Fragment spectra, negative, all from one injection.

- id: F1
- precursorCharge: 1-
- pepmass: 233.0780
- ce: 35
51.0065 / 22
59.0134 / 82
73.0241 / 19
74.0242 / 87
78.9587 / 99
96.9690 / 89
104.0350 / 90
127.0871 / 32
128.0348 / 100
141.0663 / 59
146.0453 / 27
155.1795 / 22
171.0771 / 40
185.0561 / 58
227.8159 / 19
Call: Likely formula C8H14N2O6 ([M-H]-, ion C8H13N2O6-). Likely class: Carboxylic acids and derivatives. tR 6.3 min.
Chance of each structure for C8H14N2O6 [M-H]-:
NC(CCC(=O)NC(CO)C(=O)O)C(=O)O, p=42%
H-glu-ser-oh, NC(CCC(=O)O)C(=O)NC(CO)C(=O)O, p=24%
none of these, p=34%
Peaks:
59.0134 C2H3O2-
74.0242 C2H4NO2-
104.0350 C3H6NO3-
127.0871 C6H11N2O-
128.0348 C5H6NO3-
141.0663 C6H9N2O2- (loss of C2H4O4)
146.0453 C5H8NO4- (loss of C3H5NO2)
171.0771 C7H11N2O3- (loss of CH2O3)
185.0561 C7H9N2O4- (loss of CH4O2)

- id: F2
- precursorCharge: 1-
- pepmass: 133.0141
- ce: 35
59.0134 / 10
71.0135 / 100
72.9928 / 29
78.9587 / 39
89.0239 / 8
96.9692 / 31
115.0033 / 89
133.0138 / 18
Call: Composition C4H5O5-; not identified further. tR 6.3 min.
Peaks:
59.0134 C2H3O2- (loss of C2H2O3)
71.0135 C3H3O2- (loss of CH2O3)
72.9928 C2HO3- (loss of C2H4O2)
89.0239 C3H5O3- (loss of CO2)
115.0033 C4H3O4- (loss of H2O)
133.0138 C4H5O5- (precursor)

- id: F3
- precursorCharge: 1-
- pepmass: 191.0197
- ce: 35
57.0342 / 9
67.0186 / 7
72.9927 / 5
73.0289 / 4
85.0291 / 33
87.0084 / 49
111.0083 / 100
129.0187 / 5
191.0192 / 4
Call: Citric acid, C6H8O7, [M-H]-, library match (level 2). SMILES OC(=O)CC(O)(CC(=O)O)C(=O)O. tR 6.3 min.
Peaks:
57.0342 C3H5O-
67.0186 C4H3O-
85.0291 C4H5O2-
87.0084 C3H3O3-
111.0083 C5H3O3- (loss of CH4O4)
129.0187 C5H5O4- (loss of CH2O3)
191.0192 C6H7O7- (precursor)

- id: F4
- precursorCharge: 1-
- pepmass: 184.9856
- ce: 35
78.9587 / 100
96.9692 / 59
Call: Composition C3H6O7P-; not identified further. tR 6.3 min.
Peaks:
78.9587 O3P-
96.9692 H2O4P- (loss of C3H4O3)

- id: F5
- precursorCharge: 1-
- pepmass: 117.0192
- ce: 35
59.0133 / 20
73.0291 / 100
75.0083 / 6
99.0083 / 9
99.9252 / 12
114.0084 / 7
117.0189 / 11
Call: Composition C4H5O4-; not identified further. Possibly formed in the source. tR 6.3 min.
Peaks:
59.0133 C2H3O2- (loss of C2H2O2)
73.0291 C3H5O2- (loss of CO2)
75.0083 C2H3O3- (loss of C2H2O)
99.0083 C4H3O3- (loss of H2O)
117.0189 C4H5O4- (precursor)

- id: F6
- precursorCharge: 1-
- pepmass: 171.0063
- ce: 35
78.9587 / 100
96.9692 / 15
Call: Composition C3H8O6P-; not identified further. tR 6.3 min.
Peaks:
78.9587 O3P- (loss of C3H8O3)
96.9692 H2O4P- (loss of C3H6O2)

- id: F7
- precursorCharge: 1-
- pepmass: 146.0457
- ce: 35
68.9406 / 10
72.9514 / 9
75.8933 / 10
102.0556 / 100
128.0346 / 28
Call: Likely formula C5H9NO4 ([M-H]-, ion C5H8NO4-). tR 6.4 min.
Chance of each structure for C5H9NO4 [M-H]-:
glutamic acid, NC(CCC(=O)O)C(=O)O, p=21%
threo-beta-Methylaspartic acid, CC(C(=O)O)C(N)C(=O)O, p=4%
none of these, p=75%
Peaks:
102.0556 C4H8NO2- (loss of CO2)
128.0346 C5H6NO3- (loss of H2O)

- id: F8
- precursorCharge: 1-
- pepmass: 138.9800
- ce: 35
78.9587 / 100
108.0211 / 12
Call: Composition C2H4O5P-; not identified further. tR 6.4 min.
Peaks:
78.9587 O3P- (loss of C2H4O2)

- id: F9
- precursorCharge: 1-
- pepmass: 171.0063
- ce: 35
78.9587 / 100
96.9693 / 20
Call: Composition C3H8O6P-; not identified further. tR 6.4 min.
Peaks:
78.9587 O3P- (loss of C3H8O3)
96.9693 H2O4P- (loss of C3H6O2)

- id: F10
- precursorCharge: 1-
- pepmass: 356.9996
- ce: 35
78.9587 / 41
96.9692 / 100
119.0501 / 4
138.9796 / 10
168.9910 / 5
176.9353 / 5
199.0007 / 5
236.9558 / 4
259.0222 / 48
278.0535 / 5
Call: Composition C6H15O13P2-; not identified further. tR 6.4 min.
Peaks:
78.9587 O3P-
96.9692 H2O4P-
138.9796 C2H4O5P-
168.9910 C3H6O6P-
199.0007 C4H8O7P-
236.9558 C2H7O9P2-
259.0222 C6H12O9P- (loss of H3PO4)

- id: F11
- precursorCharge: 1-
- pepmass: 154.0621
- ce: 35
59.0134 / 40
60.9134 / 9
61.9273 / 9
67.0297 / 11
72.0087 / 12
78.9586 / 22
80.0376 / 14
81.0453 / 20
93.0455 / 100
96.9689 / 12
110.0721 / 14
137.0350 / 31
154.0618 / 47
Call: C6H9N3O2, [M-H]-: histidine or an isomer (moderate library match). NC(Cc1cnc[nH]1)C(=O)O. tR 6.4 min.
Peaks:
67.0297 C3H3N2- (loss of C3H5NO2)
72.0087 C2H2NO2- (loss of C4H6N2)
80.0376 C4H4N2-•
81.0453 C4H5N2- (loss of C2H3NO2)
93.0455 C5H5N2- (loss of CH3NO2)
110.0721 C5H8N3- (loss of CO2)
137.0350 C6H5N2O2- (loss of NH3)
154.0618 C6H8N3O2- (precursor)

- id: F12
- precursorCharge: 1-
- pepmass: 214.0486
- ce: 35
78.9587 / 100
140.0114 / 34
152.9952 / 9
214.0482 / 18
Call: Composition C5H13NO6P-; not identified further. tR 6.4 min.
Peaks:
78.9587 O3P-
140.0114 C2H7NO4P- (loss of C3H6O2)
152.9952 C3H6O5P- (loss of C2H7NO)
214.0482 C5H13NO6P- (precursor)

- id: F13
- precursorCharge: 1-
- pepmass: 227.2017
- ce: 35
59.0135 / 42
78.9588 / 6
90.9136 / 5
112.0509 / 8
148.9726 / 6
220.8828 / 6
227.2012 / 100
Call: Likely formula C14H28O2 ([M-H]-, ion C14H27O2-). tR 6.4 min.
Chance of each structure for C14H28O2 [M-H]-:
Dodecyl acetate, CCCCCCCCCCCCOC(C)=O, p=20%
none of these, p=80%
Peaks:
59.0135 C2H3O2-
227.2012 C14H27O2- (precursor)

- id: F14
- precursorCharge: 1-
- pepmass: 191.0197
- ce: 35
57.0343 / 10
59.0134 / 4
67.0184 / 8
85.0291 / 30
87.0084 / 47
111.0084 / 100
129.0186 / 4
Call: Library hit: Citric acid; C6H8O7; [M-H]-; O=C(O)CC(O)(CC(=O)O)C(=O)O. tR 6.5 min.
Peaks:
57.0343 C3H5O-
59.0134 C2H3O2- acetate or sugar cross-ring ion
67.0184 C4H3O-
85.0291 C4H5O2-
87.0084 C3H3O3-
111.0084 C5H3O3- (loss of CH4O4)
129.0186 C5H5O4- (loss of CH2O3)

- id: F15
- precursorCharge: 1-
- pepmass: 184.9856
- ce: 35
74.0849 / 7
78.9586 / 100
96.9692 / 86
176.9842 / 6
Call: Composition C3H6O7P-; not identified further. tR 6.5 min.
Peaks:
78.9586 O3P-
96.9692 H2O4P- (loss of C3H4O3)

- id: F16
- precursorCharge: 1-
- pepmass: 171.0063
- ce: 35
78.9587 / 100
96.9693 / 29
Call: Composition C3H8O6P-; not identified further. tR 6.5 min.
Peaks:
78.9587 O3P- (loss of C3H8O3)
96.9693 H2O4P- (loss of C3H6O2)

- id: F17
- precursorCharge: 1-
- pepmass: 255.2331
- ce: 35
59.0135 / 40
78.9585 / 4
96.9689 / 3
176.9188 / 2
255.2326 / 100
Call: Likely formula C16H32O2 ([M-H]-, ion C16H31O2-). tR 6.5 min.
Chance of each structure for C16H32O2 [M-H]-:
Palmitic acid, CCCCCCCCCCCCCCCC(=O)O, p=45%
Tetradecyl acetate, CCCCCCCCCCCCCCOC(C)=O, p=5%
3,13-dimethyltetradecanoic acid, CC(C)CCCCCCCCCC(C)CC(=O)O, p=4%
none of these, p=46%
Peaks:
59.0135 C2H3O2-
255.2326 C16H31O2- (precursor)

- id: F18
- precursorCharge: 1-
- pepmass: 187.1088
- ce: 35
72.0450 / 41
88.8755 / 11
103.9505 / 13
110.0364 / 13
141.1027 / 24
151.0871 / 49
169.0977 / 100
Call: Composition C8H15N2O3-; not identified further. tR 6.5 min.
Peaks:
72.0450 C3H6NO-
110.0364 C6H6O2-•
141.1027 C7H13N2O- (loss of CH2O2)
151.0871 C8H11N2O- (loss of 2 H2O)
169.0977 C8H13N2O2- (loss of H2O)

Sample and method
Sample origin: Vibrio cholerae
Mass spectrometer: Thermo Fusion Orbitrap
Material: bacterial cells
Method: hilic neg
Strain: N16961 background
Sample: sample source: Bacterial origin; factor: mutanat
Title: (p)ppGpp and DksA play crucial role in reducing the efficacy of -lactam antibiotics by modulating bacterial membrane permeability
